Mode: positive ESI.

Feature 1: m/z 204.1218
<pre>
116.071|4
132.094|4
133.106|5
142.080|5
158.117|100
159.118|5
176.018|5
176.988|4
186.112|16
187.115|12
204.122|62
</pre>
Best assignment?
The ion is C9H18NO4+. Likely class: Carboxylic acids and derivatives. RT 2.6 min.
Peak formulas, by exact mass: 204.122 precursor; 186.112 C9H16NO3+; 158.117 C8H16NO2+; 116.071 C5H10NO2+

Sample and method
Organism: Homo sapiens
Instrument: maXis
Study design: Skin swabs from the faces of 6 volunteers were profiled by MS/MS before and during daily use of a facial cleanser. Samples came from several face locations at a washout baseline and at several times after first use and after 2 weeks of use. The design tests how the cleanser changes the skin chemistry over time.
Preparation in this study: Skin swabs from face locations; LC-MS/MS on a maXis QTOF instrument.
Material: facial skin swab
Treatment: Colgate facial cleanser
Time: day 14, 88 hours after use
Study: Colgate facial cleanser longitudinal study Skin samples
Tags: Facial cleanser, skin, temporal
